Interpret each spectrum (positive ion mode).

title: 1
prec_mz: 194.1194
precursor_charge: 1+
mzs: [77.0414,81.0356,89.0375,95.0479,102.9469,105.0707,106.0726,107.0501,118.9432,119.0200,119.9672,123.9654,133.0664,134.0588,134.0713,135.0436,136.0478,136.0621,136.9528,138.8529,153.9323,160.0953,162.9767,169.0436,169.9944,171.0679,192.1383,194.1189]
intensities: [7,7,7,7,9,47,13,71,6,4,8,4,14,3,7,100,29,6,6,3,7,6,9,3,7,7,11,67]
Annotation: The ion is C11H16NO2+. Confidence 0.99. Retention time: 12.1 min.
Annotated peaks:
  89.0375 C7H5+
  95.0479 C6H7O+ (loss of C5H9NO)
  105.0707 C8H9+ (loss of C3H7NO2)
  107.0501 C7H7O+ (loss of C4H9NO)
  133.0664 C9H9O+ (loss of C2H7NO)
  135.0436 C8H7O2+ (loss of C3H9N)
  194.1189 C11H16NO2+ precursor

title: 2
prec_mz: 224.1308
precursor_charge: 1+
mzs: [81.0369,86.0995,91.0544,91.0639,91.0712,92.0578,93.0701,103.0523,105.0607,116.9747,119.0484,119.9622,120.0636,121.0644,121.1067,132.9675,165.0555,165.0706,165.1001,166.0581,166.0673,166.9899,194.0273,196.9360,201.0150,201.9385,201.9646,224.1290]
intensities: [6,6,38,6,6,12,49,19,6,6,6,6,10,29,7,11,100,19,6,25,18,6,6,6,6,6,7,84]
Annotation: The ion is C12H18NO3+. Confidence 0.95. Retention time: 12.2 min.
Annotated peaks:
  91.0544 C7H7+
  93.0701 C7H9+
  119.0484 C8H7O+
  121.0644 C8H9O+
  165.0555 C9H9O3+ (loss of C3H9N)
  224.1290 C12H18NO3+ precursor

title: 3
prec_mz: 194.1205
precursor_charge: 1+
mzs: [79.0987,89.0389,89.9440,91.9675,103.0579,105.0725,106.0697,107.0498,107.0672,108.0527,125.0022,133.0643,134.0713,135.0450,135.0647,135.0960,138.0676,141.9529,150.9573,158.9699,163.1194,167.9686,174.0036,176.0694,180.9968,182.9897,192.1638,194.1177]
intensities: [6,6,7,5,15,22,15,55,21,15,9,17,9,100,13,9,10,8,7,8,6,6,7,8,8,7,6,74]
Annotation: The ion is C11H16NO2+. Confidence 0.97. Retention time: 12.2 min.
Annotated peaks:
  89.0389 C7H5+
  107.0498 C7H7O+ (loss of C4H9NO)
  133.0643 C9H9O+ (loss of C2H7NO)
  135.0450 C8H7O2+ (loss of C3H9N)
  194.1177 C11H16NO2+ precursor

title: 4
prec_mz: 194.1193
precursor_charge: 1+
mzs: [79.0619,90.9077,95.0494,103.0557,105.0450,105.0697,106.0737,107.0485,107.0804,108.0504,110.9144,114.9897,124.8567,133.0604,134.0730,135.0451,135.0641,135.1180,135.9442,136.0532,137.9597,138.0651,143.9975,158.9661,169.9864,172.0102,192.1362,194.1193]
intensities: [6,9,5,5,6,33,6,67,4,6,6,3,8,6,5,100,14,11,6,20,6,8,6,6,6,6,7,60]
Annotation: The ion is C11H16NO2+. Confidence 1.00. Retention time: 12.4 min.
Annotated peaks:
  95.0494 C6H7O+ (loss of C5H9NO)
  103.0557 C8H7+ (loss of C3H9NO2)
  105.0697 C8H9+ (loss of C3H7NO2)
  107.0485 C7H7O+ (loss of C4H9NO)
  135.0451 C8H7O2+ (loss of C3H9N)
  135.1180 C10H15+ (loss of CHNO2)
  194.1193 C11H16NO2+ precursor

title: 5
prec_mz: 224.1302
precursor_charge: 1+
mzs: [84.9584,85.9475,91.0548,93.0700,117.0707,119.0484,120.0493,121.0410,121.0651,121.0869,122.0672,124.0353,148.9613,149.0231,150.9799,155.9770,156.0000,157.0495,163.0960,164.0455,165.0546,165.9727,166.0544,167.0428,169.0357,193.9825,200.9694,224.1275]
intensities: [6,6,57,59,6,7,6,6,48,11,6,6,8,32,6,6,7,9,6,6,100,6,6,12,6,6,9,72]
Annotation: The ion is C12H18NO3+. Confidence 0.97. Retention time: 12.4 min.
Annotated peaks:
  91.0548 C7H7+
  93.0700 C7H9+
  117.0707 C9H9+
  119.0484 C8H7O+
  121.0651 C8H9O+
  121.0869 C5H13O3+
  165.0546 C9H9O3+ (loss of C3H9N)
  224.1275 C12H18NO3+ precursor

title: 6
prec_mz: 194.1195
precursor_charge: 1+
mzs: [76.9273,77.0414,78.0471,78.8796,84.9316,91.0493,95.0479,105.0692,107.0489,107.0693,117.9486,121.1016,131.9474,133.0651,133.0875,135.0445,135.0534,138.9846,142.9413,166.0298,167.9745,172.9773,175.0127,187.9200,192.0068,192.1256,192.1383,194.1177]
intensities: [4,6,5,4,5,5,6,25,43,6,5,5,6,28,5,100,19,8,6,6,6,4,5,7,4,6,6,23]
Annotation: The ion is C11H16NO2+. Confidence 1.00. Retention time: 12.4 min.
Annotated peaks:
  95.0479 C6H7O+ (loss of C5H9NO)
  105.0692 C8H9+ (loss of C3H7NO2)
  107.0489 C7H7O+ (loss of C4H9NO)
  121.1016 C9H13+ (loss of C2H3NO2)
  133.0651 C9H9O+ (loss of C2H7NO)
  135.0445 C8H7O2+ (loss of C3H9N)
  194.1177 C11H16NO2+ precursor

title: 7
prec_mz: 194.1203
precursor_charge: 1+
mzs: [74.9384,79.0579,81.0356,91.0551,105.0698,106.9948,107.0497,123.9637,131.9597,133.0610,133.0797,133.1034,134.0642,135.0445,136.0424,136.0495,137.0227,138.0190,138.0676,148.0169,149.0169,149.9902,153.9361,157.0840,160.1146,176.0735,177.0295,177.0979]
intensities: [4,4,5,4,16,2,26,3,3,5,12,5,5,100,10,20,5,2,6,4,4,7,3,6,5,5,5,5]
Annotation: The ion is C11H16NO2+. Confidence 0.97. Retention time: 12.5 min.
Annotated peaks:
  105.0698 C8H9+ (loss of C3H7NO2)
  107.0497 C7H7O+ (loss of C4H9NO)
  135.0445 C8H7O2+ (loss of C3H9N)

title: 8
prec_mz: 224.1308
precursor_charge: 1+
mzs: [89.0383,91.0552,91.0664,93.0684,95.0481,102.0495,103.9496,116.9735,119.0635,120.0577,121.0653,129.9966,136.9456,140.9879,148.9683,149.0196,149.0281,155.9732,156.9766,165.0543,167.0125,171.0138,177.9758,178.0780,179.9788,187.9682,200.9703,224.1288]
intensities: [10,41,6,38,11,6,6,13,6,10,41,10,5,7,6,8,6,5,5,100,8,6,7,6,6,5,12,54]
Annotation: The ion is C12H18NO3+. Confidence 0.94. Retention time: 12.6 min.
Annotated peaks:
  89.0383 C7H5+
  91.0552 C7H7+
  93.0684 C7H9+
  95.0481 C6H7O+
  121.0653 C8H9O+
  165.0543 C9H9O3+ (loss of C3H9N)
  224.1288 C12H18NO3+ precursor

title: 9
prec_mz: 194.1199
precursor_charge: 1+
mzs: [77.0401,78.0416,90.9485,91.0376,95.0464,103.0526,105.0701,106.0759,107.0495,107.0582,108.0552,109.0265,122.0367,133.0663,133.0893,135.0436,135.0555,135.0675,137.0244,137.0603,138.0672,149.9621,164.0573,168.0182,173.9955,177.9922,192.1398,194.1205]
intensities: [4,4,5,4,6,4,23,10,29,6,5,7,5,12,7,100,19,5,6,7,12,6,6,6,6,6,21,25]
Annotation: The ion is C11H16NO2+. Confidence 0.99. Retention time: 12.6 min.
Annotated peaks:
  77.0401 C6H5+
  103.0526 C8H7+ (loss of C3H9NO2)
  105.0701 C8H9+ (loss of C3H7NO2)
  107.0495 C7H7O+ (loss of C4H9NO)
  133.0663 C9H9O+ (loss of C2H7NO)
  135.0436 C8H7O2+ (loss of C3H9N)
  137.0603 C8H9O2+ (loss of C3H7N)

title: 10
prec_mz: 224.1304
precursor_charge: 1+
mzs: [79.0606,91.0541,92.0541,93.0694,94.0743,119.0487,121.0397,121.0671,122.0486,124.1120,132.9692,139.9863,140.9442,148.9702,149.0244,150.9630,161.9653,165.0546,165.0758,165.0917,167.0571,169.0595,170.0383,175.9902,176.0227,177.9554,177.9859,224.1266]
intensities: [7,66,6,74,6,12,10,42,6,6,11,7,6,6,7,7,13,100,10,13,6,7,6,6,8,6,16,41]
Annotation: The ion is C12H18NO3+. Confidence 0.96. Retention time: 12.6 min.
Annotated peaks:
  91.0541 C7H7+
  93.0694 C7H9+
  119.0487 C8H7O+
  124.1120 C8H14N+
  165.0546 C9H9O3+ (loss of C3H9N)
  165.0917 C10H13O2+ (loss of C2H5NO)
  224.1266 C12H18NO3+ precursor

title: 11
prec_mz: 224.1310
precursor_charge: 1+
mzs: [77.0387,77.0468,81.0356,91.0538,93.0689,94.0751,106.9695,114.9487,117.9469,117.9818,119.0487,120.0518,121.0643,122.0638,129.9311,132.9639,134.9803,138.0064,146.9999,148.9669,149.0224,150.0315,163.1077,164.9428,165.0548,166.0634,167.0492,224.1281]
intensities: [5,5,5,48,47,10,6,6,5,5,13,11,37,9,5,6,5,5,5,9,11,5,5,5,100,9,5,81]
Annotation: The ion is C12H18NO3+. Confidence 0.90. Retention time: 12.7 min.
Annotated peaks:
  77.0387 C6H5+
  91.0538 C7H7+
  93.0689 C7H9+
  119.0487 C8H7O+
  121.0643 C8H9O+
  165.0548 C9H9O3+ (loss of C3H9N)
  224.1281 C12H18NO3+ precursor

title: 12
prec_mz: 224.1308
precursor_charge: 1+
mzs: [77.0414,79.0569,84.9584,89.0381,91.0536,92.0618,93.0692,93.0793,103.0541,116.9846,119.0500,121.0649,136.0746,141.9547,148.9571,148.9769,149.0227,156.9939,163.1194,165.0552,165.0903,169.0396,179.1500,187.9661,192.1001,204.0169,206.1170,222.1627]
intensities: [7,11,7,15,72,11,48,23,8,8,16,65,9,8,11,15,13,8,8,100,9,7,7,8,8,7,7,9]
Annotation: The ion is C12H18NO3+. Confidence 0.99. Retention time: 12.7 min.
Annotated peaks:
  89.0381 C7H5+
  91.0536 C7H7+
  93.0692 C7H9+
  103.0541 C8H7+
  119.0500 C8H7O+
  121.0649 C8H9O+
  136.0746 C8H10NO+ (loss of C4H8O2)
  165.0552 C9H9O3+ (loss of C3H9N)
  165.0903 C10H13O2+ (loss of C2H5NO)
  192.1001 C11H14NO2+ (loss of CH4O)
  206.1170 C12H16NO2+ (loss of H2O)

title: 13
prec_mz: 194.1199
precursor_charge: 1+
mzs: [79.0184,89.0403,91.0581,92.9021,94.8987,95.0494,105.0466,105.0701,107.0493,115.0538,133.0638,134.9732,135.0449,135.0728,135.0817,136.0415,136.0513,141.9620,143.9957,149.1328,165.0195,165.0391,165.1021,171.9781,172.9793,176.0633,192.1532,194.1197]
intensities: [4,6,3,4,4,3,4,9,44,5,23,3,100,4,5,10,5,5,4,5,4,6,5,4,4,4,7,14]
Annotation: The ion is C11H16NO2+. Confidence 0.99. Retention time: 12.7 min.
Annotated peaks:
  79.0184 C5H3O+
  89.0403 C7H5+
  105.0701 C8H9+ (loss of C3H7NO2)
  107.0493 C7H7O+ (loss of C4H9NO)
  115.0538 C9H7+ (loss of C2H9NO2)
  133.0638 C9H9O+ (loss of C2H7NO)
  135.0449 C8H7O2+ (loss of C3H9N)
  135.0817 C9H11O+ (loss of C2H5NO)
  194.1197 C11H16NO2+ precursor

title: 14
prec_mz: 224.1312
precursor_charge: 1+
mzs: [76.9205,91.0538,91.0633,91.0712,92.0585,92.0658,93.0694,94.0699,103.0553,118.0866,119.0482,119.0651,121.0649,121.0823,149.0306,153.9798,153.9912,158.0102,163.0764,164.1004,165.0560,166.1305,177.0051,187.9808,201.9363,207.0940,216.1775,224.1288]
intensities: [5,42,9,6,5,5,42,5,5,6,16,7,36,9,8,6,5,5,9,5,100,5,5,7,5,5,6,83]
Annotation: The ion is C12H18NO3+. Confidence 1.00. Retention time: 12.7 min.
Annotated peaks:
  91.0538 C7H7+
  93.0694 C7H9+
  103.0553 C8H7+
  118.0866 C5H12NO2+
  119.0482 C8H7O+
  121.0649 C8H9O+
  163.0764 C10H11O2+ (loss of C2H7NO)
  165.0560 C9H9O3+ (loss of C3H9N)
  224.1288 C12H18NO3+ precursor

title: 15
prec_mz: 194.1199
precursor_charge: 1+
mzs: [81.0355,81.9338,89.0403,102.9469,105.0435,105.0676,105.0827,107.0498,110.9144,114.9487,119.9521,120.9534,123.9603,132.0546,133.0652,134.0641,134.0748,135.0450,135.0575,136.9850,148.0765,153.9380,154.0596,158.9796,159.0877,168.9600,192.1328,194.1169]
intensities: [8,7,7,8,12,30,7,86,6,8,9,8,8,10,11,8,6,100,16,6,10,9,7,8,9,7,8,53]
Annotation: The ion is C11H16NO2+. Confidence 0.99. Retention time: 12.8 min.
Annotated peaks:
  89.0403 C7H5+
  107.0498 C7H7O+ (loss of C4H9NO)
  133.0652 C9H9O+ (loss of C2H7NO)
  135.0450 C8H7O2+ (loss of C3H9N)
  148.0765 C9H10NO+ (loss of C2H6O)
  194.1169 C11H16NO2+ precursor

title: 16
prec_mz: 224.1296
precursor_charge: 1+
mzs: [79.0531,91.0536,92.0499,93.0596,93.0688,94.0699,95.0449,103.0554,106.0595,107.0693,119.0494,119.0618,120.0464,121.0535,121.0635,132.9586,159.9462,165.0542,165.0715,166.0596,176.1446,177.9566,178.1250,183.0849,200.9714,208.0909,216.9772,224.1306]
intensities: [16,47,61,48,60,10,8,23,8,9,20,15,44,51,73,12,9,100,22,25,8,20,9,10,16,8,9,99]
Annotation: The ion is C12H18NO3+. Confidence 0.97. Retention time: 12.8 min.
Annotated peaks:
  79.0531 C6H7+
  91.0536 C7H7+
  92.0499 C6H6N+
  93.0688 C7H9+
  103.0554 C8H7+
  107.0693 C4H11O3+
  119.0494 C8H7O+
  120.0464 C7H6NO+
  121.0635 C8H9O+
  165.0542 C9H9O3+ (loss of C3H9N)
  178.1250 C11H16NO+ (loss of CH2O2)
  224.1306 C12H18NO3+ precursor

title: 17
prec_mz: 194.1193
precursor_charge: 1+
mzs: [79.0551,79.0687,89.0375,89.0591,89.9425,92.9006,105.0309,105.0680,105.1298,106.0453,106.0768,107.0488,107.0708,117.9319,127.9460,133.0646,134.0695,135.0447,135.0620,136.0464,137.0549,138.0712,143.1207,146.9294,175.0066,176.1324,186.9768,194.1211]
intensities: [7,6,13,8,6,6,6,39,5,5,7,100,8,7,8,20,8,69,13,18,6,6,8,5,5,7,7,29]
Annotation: The ion is C11H16NO2+. Confidence 1.00. Retention time: 12.8 min.
Annotated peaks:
  79.0551 C6H7+
  89.0375 C7H5+
  107.0488 C7H7O+ (loss of C4H9NO)
  133.0646 C9H9O+ (loss of C2H7NO)
  135.0447 C8H7O2+ (loss of C3H9N)

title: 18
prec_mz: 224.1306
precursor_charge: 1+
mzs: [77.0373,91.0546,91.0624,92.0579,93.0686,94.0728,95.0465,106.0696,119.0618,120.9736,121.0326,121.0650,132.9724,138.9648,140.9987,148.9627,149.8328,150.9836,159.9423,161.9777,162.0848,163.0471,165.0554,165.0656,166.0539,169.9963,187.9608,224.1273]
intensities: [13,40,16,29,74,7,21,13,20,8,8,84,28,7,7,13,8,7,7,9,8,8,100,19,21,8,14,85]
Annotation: The ion is C12H18NO3+. Confidence 0.96. Retention time: 12.9 min.
Annotated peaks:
  77.0373 C6H5+
  91.0546 C7H7+
  93.0686 C7H9+
  121.0650 C8H9O+
  165.0554 C9H9O3+ (loss of C3H9N)
  224.1273 C12H18NO3+ precursor

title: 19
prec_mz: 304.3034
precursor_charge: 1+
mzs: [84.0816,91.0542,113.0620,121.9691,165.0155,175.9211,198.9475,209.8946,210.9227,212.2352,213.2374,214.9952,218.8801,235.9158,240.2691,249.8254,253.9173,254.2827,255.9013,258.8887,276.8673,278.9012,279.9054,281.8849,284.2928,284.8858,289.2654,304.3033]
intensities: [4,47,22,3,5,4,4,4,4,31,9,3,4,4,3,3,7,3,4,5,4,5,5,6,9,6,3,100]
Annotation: The ion is C21H38N+. Confidence 0.94. Retention time: 13.0 min.
Annotated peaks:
  84.0816 C5H10N+
  91.0542 C7H7+
  212.2352 C14H30N+ (loss of C7H8)
  240.2691 C16H34N+ (loss of C5H4)
  254.2827 C17H36N+ (loss of C4H2)
  304.3033 C21H38N+ precursor

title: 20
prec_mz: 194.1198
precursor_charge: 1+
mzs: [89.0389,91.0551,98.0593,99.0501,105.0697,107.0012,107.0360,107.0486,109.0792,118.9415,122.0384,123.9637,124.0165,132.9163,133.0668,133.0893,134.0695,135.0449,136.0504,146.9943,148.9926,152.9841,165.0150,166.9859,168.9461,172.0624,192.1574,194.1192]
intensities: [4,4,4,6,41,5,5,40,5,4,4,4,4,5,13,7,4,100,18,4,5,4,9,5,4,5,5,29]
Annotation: The ion is C11H16NO2+. Confidence 0.99. Retention time: 13.1 min.
Annotated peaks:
  89.0389 C7H5+
  98.0593 C5H8NO+ (loss of C6H8O)
  105.0697 C8H9+ (loss of C3H7NO2)
  107.0486 C7H7O+ (loss of C4H9NO)
  133.0668 C9H9O+ (loss of C2H7NO)
  135.0449 C8H7O2+ (loss of C3H9N)
  194.1192 C11H16NO2+ precursor

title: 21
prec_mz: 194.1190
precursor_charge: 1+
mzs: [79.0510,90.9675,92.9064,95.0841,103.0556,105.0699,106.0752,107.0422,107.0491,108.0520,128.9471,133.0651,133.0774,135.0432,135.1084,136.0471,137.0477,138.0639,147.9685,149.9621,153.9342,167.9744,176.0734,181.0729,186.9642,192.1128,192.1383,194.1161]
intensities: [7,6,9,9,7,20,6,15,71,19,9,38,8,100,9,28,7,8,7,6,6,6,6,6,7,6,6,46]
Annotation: The ion is C11H16NO2+. Confidence 0.99. Retention time: 13.6 min.
Annotated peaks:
  95.0841 C7H11+ (loss of C4H5NO2)
  103.0556 C8H7+ (loss of C3H9NO2)
  105.0699 C8H9+ (loss of C3H7NO2)
  107.0491 C7H7O+ (loss of C4H9NO)
  133.0651 C9H9O+ (loss of C2H7NO)
  135.0432 C8H7O2+ (loss of C3H9N)
  194.1161 C11H16NO2+ precursor

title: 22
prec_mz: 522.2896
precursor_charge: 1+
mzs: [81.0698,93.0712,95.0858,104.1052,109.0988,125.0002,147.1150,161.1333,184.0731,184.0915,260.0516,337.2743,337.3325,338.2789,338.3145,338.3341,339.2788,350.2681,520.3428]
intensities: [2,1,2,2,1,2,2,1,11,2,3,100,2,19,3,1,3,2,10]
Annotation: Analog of LPE 18:2; mass difference +43.9898, +CO2. So [M+H]+ of C24H44NO9P. The link is tentative. Retention time: 13.7 min.
Annotated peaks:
  93.0712 C7H9+
  95.0858 C7H11+
  104.1052 C5H14NO+
  125.0002 C2H6O4P+
  161.1333 C12H17+
  184.0731 C5H15NO4P+
  337.2743 C21H37O3+
